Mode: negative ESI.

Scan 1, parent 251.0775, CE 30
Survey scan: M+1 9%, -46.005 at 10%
251.0777 / 100.00 <C9H15O8- (precursor)>, 89.0245 / 44.19 <C3H5O3->, 59.0140 / 15.61 <C2H3O2->, 101.0244 / 11.75 <C4H5O3->, 71.0139 / 11.29 <C3H3O2->, 119.0353 / 9.75 <C4H7O4->, 113.0245 / 5.55 <C5H5O3->, 68.9436 / 5.43, 131.0348 / 4.75 <C5H7O4->, 143.0351 / 3.25 <C6H7O4->, 131.8806 / 1.96, 87.0092 / 1.93 <C3H3O3->, 150.0179 / 1.84, 78.9230 / 1.80
Annotation: The ion is C9H15O8-. Confidence 1.00. RT 78 s.

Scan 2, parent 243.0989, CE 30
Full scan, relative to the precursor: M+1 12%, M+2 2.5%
114.0561 / 100.00 <C5H8NO2->, 128.0354 / 24.52 <C5H6NO3->, 243.0990 / 17.82 <C10H15N2O5- (precursor)>, 153.0307 / 14.59, 225.0886 / 9.50 <C10H13N2O4->, 199.1094 / 6.74 <C9H15N2O3->, 99.9260 / 5.48, 100.0408 / 4.82 <C4H6NO2->, 110.0249 / 3.60
Annotation: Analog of Val-Glu (CC(C)C(N)C(=O)NC(CCC(=O)O)C(=O)O); mass difference -2.0157, -H2. 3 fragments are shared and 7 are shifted. So [M-H]- of C10H16N2O5. The scaffold is a hypothesis. RT 78 s.

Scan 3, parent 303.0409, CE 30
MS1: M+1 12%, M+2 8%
75.0088 / 100.00 <C2H3O3->, 285.0307 / 72.07 <C9H9N4O5S->, 149.0470 / 61.13 <C6H5N4O->, 181.0190 / 35.99 <C6H5N4OS->, 209.0137 / 31.84 <C7H5N4O2S->, 128.0355 / 31.74 <C5H6NO3->, 177.0417 / 26.10 <C7H5N4O2->, 191.0042 / 16.11, 227.0254 / 15.64 <C7H7N4O3S->, 154.0081 / 15.05 <C5H4N3OS->, 134.0234 / 14.83, 96.0088 / 14.71 <C4H2NO2->, 129.0196 / 14.53 <C5H5O4->, 147.0303 / 14.50
Annotation: Ion C9H11N4O6S-, likely [M-H]- of C9H12N4O6S; structure open. Class: Azoles. Confidence 0.98. RT 79 s.
Ranked candidates for C9H12N4O6S [M-H]-: Nc1nc(C(=NOCC(=O)O)C(=O)NCC(O)O)cs1 (43%) | something else (57%)

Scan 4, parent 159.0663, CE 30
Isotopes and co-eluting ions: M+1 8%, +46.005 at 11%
159.0664 / 100.00 <C7H11O4- (precursor)>, 113.0608 / 18.19 <C6H9O2->, 157.0507 / 8.90, 97.0294 / 4.95 <C5H5O2->, 83.0502 / 3.16 <C5H7O->, 74.0246 / 2.41, 116.0540 / 2.32, 115.0396 / 1.71 <C5H7O3->, 88.0406 / 1.63, 123.0445 / 1.57 <C7H7O2->, 85.0295 / 1.40 <C4H5O2->, 85.0660 / 1.28 <C5H9O->, 69.0345 / 1.26 <C4H5O->, 141.0563 / 1.04 <C7H9O3->
Annotation: The ion is C7H11O4-. Confidence 1.00. RT 79 s.

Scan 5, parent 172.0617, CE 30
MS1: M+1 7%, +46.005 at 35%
172.0619 / 100.00 <C7H10NO4- (precursor)>, 128.0719 / 84.62 <C6H10NO2->, 130.0509 / 51.17 <C5H8NO3->, 89.0246 / 19.92 <C3H5O3->, 84.0456 / 19.15 <C4H6NO->, 111.0089 / 18.68 <C5H3O3->, 69.0507 / 15.87, 85.0296 / 15.67 <C4H5O2->, 116.0357 / 10.81 <C4H6NO3->, 112.0406 / 9.95 <C5H6NO2->, 57.0346 / 8.69 <C3H5O->, 127.0770 / 7.41, 59.9947 / 5.92, 58.0716 / 5.31
Annotation: The ion is C7H10NO4-. Confidence 0.98. RT 79 s.

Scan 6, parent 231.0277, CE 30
133.0507 / 100.00 <C5H9O4->, 96.9697 / 43.58 <H2O4P->, 87.9255 / 21.86, 187.9790 / 14.49, 115.0211 / 14.36, 187.1098 / 13.50, 78.9589 / 10.92 <O3P->, 123.9468 / 10.24, 128.0354 / 7.04, 143.1198 / 6.85, 87.0094 / 5.72 <C3H3O3->, 71.0139 / 4.89 <C3H3O2->, 118.9502 / 4.23
Annotation: The ion is C5H12O8P-. Confidence 0.99. RT 79 s.

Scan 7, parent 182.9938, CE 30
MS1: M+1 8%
111.0089 / 100.00 <C5H3O3->, 95.0140 / 80.52 <C5H3O2->, 83.0140 / 35.84 <C4H3O2->, 67.0190 / 24.29 <C4H3O->, 139.0042 / 16.47, 97.0042 / 5.45, 182.9954 / 3.99 <C7H3O6- (precursor)>, 96.0204 / 3.33, 69.0093 / 3.08
Annotation: Ion C7H3O6-, likely [M-H]- of C7H4O6; structure open. Confidence 0.98. RT 80 s.
Ranked candidates for C7H4O6 [M-H]-: 3-(2,5-dioxofuran-3-yl)-2-oxopropanoic acid, O=C1C=C(CC(=O)C(=O)O)C(=O)O1 (12%) | 2,7-dioxaspiro[4.4]nonane-1,3,6,8-tetrone, O=C1CC2(CC(=O)OC2=O)C(=O)O1 (7%) | 7,7a-dihydro-3aH-furo[3,4-c]pyran-1,3,4,6-tetrone, O=C1CC2C(=O)OC(=O)C2C(=O)O1 (3%) | something else (78%)

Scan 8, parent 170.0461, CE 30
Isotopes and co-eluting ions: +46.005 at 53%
128.0354 / 100.00 <C5H6NO3->, 100.0403 / 5.94 <C4H6NO2->
Annotation: The ion is C7H8NO4-. Confidence 1.00. RT 80 s.

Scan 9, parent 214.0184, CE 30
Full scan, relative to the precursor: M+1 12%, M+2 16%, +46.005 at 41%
214.0182 / 100.00 <C8H8NO4S- (precursor)>, 134.0611 / 18.21 <C8H8NO->, 61.9885 / 6.50, 151.0260 / 3.80, 171.0777 / 3.78, 114.0560 / 3.56 <C5H8NO2->, 79.9574 / 3.03, 170.9998 / 2.70 <C6H5NO3S-•>, 150.0562 / 2.52 <C8H8NO2->, 172.0081 / 1.79 <C6H6NO3S->, 96.9974 / 1.06
Annotation: Ion formula probably C8H8NO4S-. Confidence 0.68. RT 80 s.

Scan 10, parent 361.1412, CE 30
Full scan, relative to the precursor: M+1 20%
180.0667 / 100.00 <C9H10NO3->, 163.0405 / 7.78 <C9H7O3->, 119.0504 / 5.82 <C8H7O->
Annotation: The ion is C18H21N2O6-. Confidence 0.99. RT 82 s.

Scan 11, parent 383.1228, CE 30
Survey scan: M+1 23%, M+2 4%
180.0666 / 100.00 <C9H10NO3->, 383.1228 / 79.54 <C18H20N2NaO6- (precursor)>, 202.0489 / 29.49 <C9H9NNaO3->, 163.0401 / 17.98 <C9H7O3->, 72.0091 / 7.69 <C2H2NO2->, 119.0502 / 5.40 <C8H7O->, 93.0344 / 5.16 <C6H5O->, 107.0502 / 4.85 <C7H7O->, 220.0591 / 3.52, 357.8126 / 3.04
Annotation: The ion is C18H20N2NaO6-. Another ion of the same compound would help confirm this. Confidence 0.97. RT 82 s.

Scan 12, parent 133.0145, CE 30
87.0087 / 100.00 <C3H3O3->, 71.0139 / 91.39 <C3H3O2->, 89.0245 / 65.88 <C3H5O3->, 130.8369 / 33.18
Annotation: The ion is C4H5O5-. Confidence 1.00. RT 83 s.

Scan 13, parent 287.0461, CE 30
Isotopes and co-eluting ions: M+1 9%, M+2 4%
179.0577 / 100.00 <C7H7N4O2->, 75.0088 / 95.41 <C2H3O3->, 57.9758 / 51.61 <CNS->, 213.0455 / 43.60 <C7H9N4O2S->, 126.0131 / 42.68 <C4H4N3S->, 287.0469 / 42.02 <C9H11N4O5S- (precursor)>, 149.0470 / 35.50 <C6H5N4O->, 156.0239 / 31.37 <C5H6N3OS->, 108.0205 / 22.03 <C4H2N3O->, 134.0235 / 19.76, 211.0300 / 19.58 <C7H7N4O2S->, 96.9867 / 11.39 <C3HN2S->, 198.9709 / 7.93, 103.9200 / 7.26
Annotation: Ion C9H11N4O5S-, likely [M-H]- of C9H12N4O5S; structure open. Confidence 0.97. RT 83 s.
Ranked candidates for C9H12N4O5S [M-H]-: Nc1nc(C(=NOCC(=O)O)C(=O)NCCO)cs1 (in silico) (18%) | something else (82%)

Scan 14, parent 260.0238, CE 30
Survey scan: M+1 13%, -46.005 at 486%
260.0237 / 100.00 <C9H10NO6S- (precursor)>, 180.0667 / 45.75 <C9H10NO3->, 199.0072 / 37.01 <C8H7O4S->, 119.0502 / 20.58 <C8H7O->, 215.0021 / 12.63 <C8H7O5S->, 175.0249 / 12.34 <C6H7O6->, 157.0142 / 10.64 <C6H5O5->, 79.9574 / 7.17, 163.0405 / 6.65 <C9H7O3->, 72.0093 / 3.63 <C2H2NO2->, 161.9621 / 3.63, 216.9803 / 3.21 <C7H5O6S->, 93.0347 / 3.05 <C6H5O->, 103.9204 / 2.84
Annotation: The ion is C9H10NO6S-. Confidence 1.00. RT 84 s.

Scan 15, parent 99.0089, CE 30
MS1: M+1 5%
99.0089 / 100.00 <C4H3O3- (precursor)>, 55.0189 / 39.26 <C3H3O->, 71.0140 / 17.85 <C3H3O2->, 78.9066 / 5.75
Annotation: The ion is C4H3O3-. May be an in-source fragment. Confidence 1.00. RT 85 s.

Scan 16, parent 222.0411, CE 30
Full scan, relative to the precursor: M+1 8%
162.0200 / 100.00, 160.0405 / 87.50 <C9H6NO2->, 150.0564 / 52.44 <C8H8NO2->, 134.0249 / 15.37 <C7H4NO2->, 222.0413 / 13.05 <C10H8NO5- (precursor)>, 108.0459 / 8.28 <C6H6NO->, 165.0104 / 4.89
Annotation: The ion is C10H8NO5-. Confidence 1.00. RT 88 s.

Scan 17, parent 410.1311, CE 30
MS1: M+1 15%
89.0245 / 100.00 <C3H5O3->, 292.1048 / 12.82 <C11H18NO8->, 142.0509 / 12.43 <C6H8NO3->, 117.0192 / 8.73 <C4H5O4->, 202.0732 / 7.71, 395.4265 / 6.92, 83.0141 / 6.56 <C4H3O2->, 175.0250 / 5.90 <C6H7O6->, 65.9056 / 5.02, 85.0994 / 4.59
Annotation: Ion formula probably C15H24NO12-. Confidence 0.76. RT 88 s.

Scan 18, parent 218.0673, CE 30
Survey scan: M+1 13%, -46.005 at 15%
88.0404 / 100.00 <C3H6NO2->, 128.0353 / 49.24 <C5H6NO3->, 146.0823 / 41.50 <C6H12NO3->, 218.0673 / 40.38 <C8H12NO6- (precursor)>, 89.0244 / 30.81 <C3H5O3->, 174.0772 / 23.49 <C7H12NO4->, 84.0453 / 11.10 <C4H6NO->, 200.0574 / 10.59 <C8H10NO5->, 146.0459 / 10.57 <C5H8NO4->, 71.0138 / 5.47 <C3H3O2->, 71.0504 / 4.40 <C4H7O->, 117.0193 / 4.07 <C4H5O4->, 102.0562 / 3.88, 173.9556 / 3.65
Annotation: The ion is C8H12NO6-. Confidence 1.00. RT 89 s.

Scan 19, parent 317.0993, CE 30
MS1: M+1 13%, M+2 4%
128.0354 / 100.00 <C5H6NO3->, 146.0459 / 68.21 <C5H8NO4->, 317.0996 / 57.37 <C12H17N2O8- (precursor)>, 102.0561 / 19.95 <C4H8NO2->, 299.0886 / 17.85 <C12H15N2O7->, 172.0072 / 10.52, 213.0884 / 9.42 <C9H13N2O4->, 188.0566 / 9.31 <C7H10NO5->, 170.0462 / 9.01 <C7H8NO4->, 79.9574 / 6.60, 239.0686 / 3.65
Annotation: Ion C12H17N2O8-, likely [M-H]- of C12H18N2O8; structure open. Confidence 1.00. RT 90 s.
Ranked candidates for C12H18N2O8 [M-H]-: CC(=O)NC(CCC(=O)NC(CCC(=O)O)C(=O)O)C(=O)O (in silico) (14%) | CC(=O)NC(CCC(=O)O)C(=O)NC(CCC(=O)O)C(=O)O (9%) | something else (77%)

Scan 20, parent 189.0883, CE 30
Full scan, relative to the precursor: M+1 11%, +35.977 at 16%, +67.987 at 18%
146.0823 / 100.00 <C6H12NO3->, 172.0624 / 9.48 <C7H10NO4->, 100.0770 / 9.09 <C5H10NO->, 189.0887 / 9.01 <C7H13N2O4- (precursor)>, 112.0403 / 5.69 <C5H6NO2->, 146.0463 / 5.60 <C5H8NO4->, 171.0303 / 4.24, 102.0557 / 3.66, 144.9589 / 3.16
Annotation: Ion C7H13N2O4-, likely [M-H]- of C7H14N2O4; structure open. Class: Carboxylic acids and derivatives. Confidence 0.97. RT 90 s.

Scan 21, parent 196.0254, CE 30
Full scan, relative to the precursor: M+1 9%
108.0456 / 100.00 <C6H6NO->, 152.0355 / 71.00 <C7H6NO3->, 196.0258 / 18.93 <C8H6NO5- (precursor)>
Annotation: Ion C8H6NO5-, likely [M-H]- of C8H7NO5; structure open. Confidence 0.93. RT 91 s.
Ranked candidates for C8H7NO5 [M-H]-: Ichiba acid, Cc1ncc(C(=O)O)c(C(=O)O)c1O (22%) | something else (78%)

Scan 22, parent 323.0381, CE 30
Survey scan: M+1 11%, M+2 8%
128.0354 / 100.00 <C5H6NO3->, 162.0233 / 76.12 <C5H8NO3S->, 116.0177 / 56.93 <C4H6NOS->, 193.9954 / 41.11 <C5H8NO3S2->, 323.0381 / 35.91 <C10H15N2O6S2- (precursor)>, 84.0456 / 21.04 <C4H6NO->, 64.9527 / 15.52 <HS2->, 74.0072 / 7.07 <C2H4NS->
Annotation: The ion is C10H15N2O6S2-. Class: Carboxylic acids and derivatives. Confidence 1.00. RT 93 s.

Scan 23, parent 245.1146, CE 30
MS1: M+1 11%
116.0718 / 100.00 <C5H10NO2->, 245.1149 / 41.50 <C10H17N2O5- (precursor)>, 227.1044 / 28.27 <C10H15N2O4->, 183.1141 / 17.19 <C9H15N2O2->, 128.0351 / 14.01 <C5H6NO3->, 157.1347 / 13.57 <C8H17N2O->, 68.9232 / 5.38, 201.1252 / 4.64 <C9H17N2O3->, 166.0881 / 3.39, 130.0873 / 3.23
Annotation: Tentative: Val-Glu (C10H18N2O5, [M-H]-), CC(C)C(N)C(=O)NC(CCC(=O)O)C(=O)O, or a close isomer. RT 94 s.

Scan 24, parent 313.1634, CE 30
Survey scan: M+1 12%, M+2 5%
270.1572 / 100.00 <C11H20N5O3->, 114.0559 / 37.18 <C5H8NO2->, 313.1635 / 31.67 <C12H21N6O4- (precursor)>, 198.0999 / 8.79 <C7H12N5O2->, 210.1253 / 8.02 <C10H16N3O2->, 209.1418 / 7.62 <C10H17N4O->, 228.1373 / 6.54, 120.0126 / 5.76, 128.0349 / 5.65 <C5H6NO3->, 253.1329 / 5.24, 156.0782 / 4.69 <C6H10N3O2->, 58.0411 / 4.51, 271.1610 / 3.80, 74.0070 / 3.42
Annotation: Ion C12H21N6O4-, likely [M-H]- of C12H22N6O4; structure open. Confidence 0.98. RT 94 s.
Ranked candidates for C12H22N6O4 [M-H]-: N=C(N)NCCCC(NC(N)=O)C(=O)N1CCCC1C(=O)O (in silico) (10%) | something else (90%)

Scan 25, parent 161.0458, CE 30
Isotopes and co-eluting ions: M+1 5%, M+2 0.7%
161.0456 / 100.00 <C6H9O5- (precursor)>, 143.0350 / 64.89 <C6H7O4->, 99.0452 / 53.37 <C5H7O2->, 117.0558 / 30.79 <C5H9O3->, 71.0503 / 21.00 <C4H7O->, 101.0243 / 18.53 <C4H5O3->, 57.0346 / 18.19 <C3H5O->, 115.0401 / 17.70 <C5H7O3->, 59.0139 / 14.93 <C2H3O2->, 73.0296 / 8.59 <C3H5O2->, 97.0292 / 5.39 <C5H5O2->, 71.0136 / 4.00 <C3H3O2->, 70.0432 / 2.18
Annotation: The ion is C6H9O5-. Confidence 1.00. RT 95 s.

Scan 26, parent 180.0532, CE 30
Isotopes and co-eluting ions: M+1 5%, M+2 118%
180.0530 / 100.00 <C6H6N5O2- (precursor)>, 135.0313 / 41.75 <C5H3N4O->, 163.0264 / 25.78, 163.0405 / 13.48, 166.0135 / 8.06, 137.0468 / 7.29 <C5H5N4O->, 110.0360 / 7.28 <C4H4N3O->, 119.0502 / 6.86, 165.0289 / 6.60, 156.0417 / 5.91, 93.0346 / 4.64, 72.0094 / 3.32 <C2H2NO2->, 138.0312 / 3.20 <C5H4N3O2->, 122.0237 / 2.95
Annotation: Ion C6H6N5O2-, likely [M-H]- of C6H7N5O2; structure open. Confidence 0.97. RT 98 s.
Ranked candidates for C6H7N5O2 [M-H]-: 2-imino-7-methyl-3H-purine-6,8-diol, Cn1c(=O)[nH]c2[nH]c(N)nc(=O)c21 (22%) | 2-amino-9-methyl-1,7-dihydropurine-6,8-dione, Cn1c(=O)[nH]c2c(=O)[nH]c(N)nc21 (19%) | 2-amino-3-methyl-7,9-dihydropurine-6,8-dione, Cn1c(N)nc(=O)c2[nH]c(=O)[nH]c21 (8%) | Cn1c(=O)[nH]c2c(N)[nH]c(=O)nc21 (8%) | 2-amino-4a,5,7,8-tetrahydropteridine-4,6-dione, NC1=NC(=O)C2NC(=O)CNC2=N1 (4%) | something else (39%)

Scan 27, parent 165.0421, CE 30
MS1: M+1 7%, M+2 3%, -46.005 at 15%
165.0419 / 100.00 <C6H5N4O2- (precursor)>, 150.0184 / 22.16, 148.0486 / 4.08, 121.0295 / 4.06, 75.0089 / 3.54, 121.0660 / 3.43, 96.9693 / 3.01, 87.0449 / 2.42, 72.0092 / 2.20 <C2H2NO2->, 119.0504 / 1.75, 121.0404 / 1.62, 147.0449 / 1.54, 72.0228 / 1.51, 58.0586 / 1.39
Annotation: The ion is C6H5N4O2-. Confidence 0.97. RT 98 s.

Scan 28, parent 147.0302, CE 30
85.0295 / 100.00 <C4H5O2->, 61.9884 / 82.36, 59.0139 / 81.11 <C2H3O2->, 103.0402 / 64.01 <C4H7O3->, 101.0608 / 52.77, 101.0246 / 52.34 <C4H5O3->, 75.0088 / 50.74 <C2H3O3->, 129.0193 / 48.67 <C5H5O4->, 102.9488 / 36.94, 89.0246 / 33.12 <C3H5O3->, 147.0302 / 25.53 <C5H7O5- (precursor)>, 57.0346 / 15.81 <C3H5O->, 71.0505 / 11.09, 77.8965 / 9.35
Annotation: The ion is C5H7O5-. Confidence 1.00. RT 100 s.

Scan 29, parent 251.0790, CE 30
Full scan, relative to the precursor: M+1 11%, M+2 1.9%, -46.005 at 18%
135.0313 / 100.00 <C5H3N4O->, 251.0788 / 55.03 <C10H11N4O4- (precursor)>, 161.0471 / 4.80 <C7H5N4O->
Annotation: The ion is C10H11N4O4-. Class: Purine nucleosides. Confidence 1.00. RT 100 s.

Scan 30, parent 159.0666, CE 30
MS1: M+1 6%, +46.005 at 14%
159.0664 / 100.00 <C7H11O4- (precursor)>, 113.0608 / 23.19 <C6H9O2->, 157.0506 / 19.60, 83.0500 / 5.16 <C5H7O->, 97.0292 / 4.82 <C5H5O2->, 130.9840 / 4.59, 141.0560 / 4.00 <C7H9O3->, 97.0661 / 3.88 <C6H9O->, 116.0724 / 3.48
Annotation: The ion is C7H11O4-. Confidence 1.00. RT 104 s.

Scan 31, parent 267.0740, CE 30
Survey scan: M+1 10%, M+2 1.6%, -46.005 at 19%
267.0738 / 100.00 <C10H11N4O5- (precursor)>, 151.0262 / 86.87 <C5H3N4O2->, 108.0200 / 9.57 <C4H2N3O->, 177.0419 / 7.93 <C7H5N4O2->, 150.0183 / 7.84
Annotation: The ion is C10H11N4O5-. Confidence 1.00. RT 110 s.

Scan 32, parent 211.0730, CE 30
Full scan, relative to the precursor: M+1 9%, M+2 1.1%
211.0728 / 100.00 <C9H11N2O4- (precursor)>, 167.0828 / 90.28 <C8H11N2O2->, 182.9785 / 20.04
Annotation: Ion C9H11N2O4-, likely [M-H]- of C9H12N2O4; structure open. Confidence 0.91. RT 113 s.

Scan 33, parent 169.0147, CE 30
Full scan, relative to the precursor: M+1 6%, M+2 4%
125.0244 / 100.00 <C6H5O3->, 169.0144 / 62.11 <C7H5O5- (precursor)>, 122.8944 / 6.48, 69.8772 / 3.98
Annotation: Ion C7H5O5-, likely [M-H]- of C7H6O5; structure open. Confidence 0.99. RT 117 s.
Ranked candidates for C7H6O5 [M-H]-: 3,4-dihydroxy-5-oxocyclohexa-1,3-diene-1-carboxylic acid, O=C(O)C1=CC(O)=C(O)C(=O)C1 (13%) | Phloroglucinol carboxylic acid, O=C(O)c1c(O)cc(O)cc1O (3%) | something else (84%)

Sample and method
Instrument: Thermo Scientific Q Exactive Plus
